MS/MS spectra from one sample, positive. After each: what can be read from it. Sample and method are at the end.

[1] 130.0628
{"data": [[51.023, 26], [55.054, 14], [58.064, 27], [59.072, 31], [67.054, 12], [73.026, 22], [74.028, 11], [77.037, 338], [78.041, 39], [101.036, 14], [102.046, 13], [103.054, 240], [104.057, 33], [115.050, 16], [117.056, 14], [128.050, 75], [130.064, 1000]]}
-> The ion is C9H8N+. Confidence 0.92. It comes off at 85 s.
Fragment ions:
51.023 C4H3+ loss of C5H5N
77.037 C6H5+ loss of C3H3N
103.054 C8H7+ loss of HCN
130.064 precursor

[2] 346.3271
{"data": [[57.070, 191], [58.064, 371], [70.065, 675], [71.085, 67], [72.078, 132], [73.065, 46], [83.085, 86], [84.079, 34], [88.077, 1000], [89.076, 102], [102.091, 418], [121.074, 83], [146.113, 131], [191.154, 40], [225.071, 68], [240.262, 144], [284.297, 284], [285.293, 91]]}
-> The ion is C20H44NO3+. Confidence 1.00. It comes off at 135 s.
Ranked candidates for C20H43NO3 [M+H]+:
2-[2-(2-hydroxyethoxy)ethyl-tetradecylamino]ethanol, CCCCCCCCCCCCCCN(CCO)CCOCCO: 0.53
other: 0.47
Fragment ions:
57.070 C4H9+
58.064 C3H8N+
70.065 C4H8N+
71.085 C5H11+
73.065 C4H9O+
83.085 C6H11+
88.077 C4H10NO+
102.091 C5H12NO+
284.297 C18H38NO+ loss of C2H6O2

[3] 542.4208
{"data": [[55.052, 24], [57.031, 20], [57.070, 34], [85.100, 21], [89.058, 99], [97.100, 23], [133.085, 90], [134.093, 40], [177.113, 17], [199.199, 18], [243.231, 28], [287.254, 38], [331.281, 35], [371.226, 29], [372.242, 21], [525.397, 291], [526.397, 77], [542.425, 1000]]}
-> The ion is C27H60NO9+. Class: Organooxygen compounds. Confidence 0.98. It comes off at 148 s.
Fragment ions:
57.070 C4H9+
85.100 C6H13+
89.058 C4H9O2+
97.100 C7H13+
133.085 C6H13O3+
177.113 C8H17O4+
243.231 C15H31O2+
371.226 C16H35O9+
525.397 C27H57O9+ loss of NH3
526.397 C26H56NO9+ loss of CH4
542.425 precursor

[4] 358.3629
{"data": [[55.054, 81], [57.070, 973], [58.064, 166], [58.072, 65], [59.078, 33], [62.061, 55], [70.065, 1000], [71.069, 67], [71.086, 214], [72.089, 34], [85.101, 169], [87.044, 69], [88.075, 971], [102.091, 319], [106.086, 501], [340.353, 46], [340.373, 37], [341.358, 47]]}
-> The ion is C22H48NO2+. Confidence 1.00. It comes off at 170 s.
Fragment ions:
55.054 C4H7+
57.070 C4H9+
71.086 C5H11+
85.101 C6H13+
87.044 C4H7O2+
340.353 C22H46NO+ loss of H2O

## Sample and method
Organism: Antarctic bacteria
MS platform: Agilent QTOF
Preparation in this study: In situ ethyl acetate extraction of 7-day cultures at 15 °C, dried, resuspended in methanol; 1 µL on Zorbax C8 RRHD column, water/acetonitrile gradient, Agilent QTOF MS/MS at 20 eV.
This injection: treatment: sodium nitroprusside (SNP); medium: R2YE
Project: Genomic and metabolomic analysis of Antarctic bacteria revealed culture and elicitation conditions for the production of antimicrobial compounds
Keywords: Metabolome, Antarctic, Bacteria
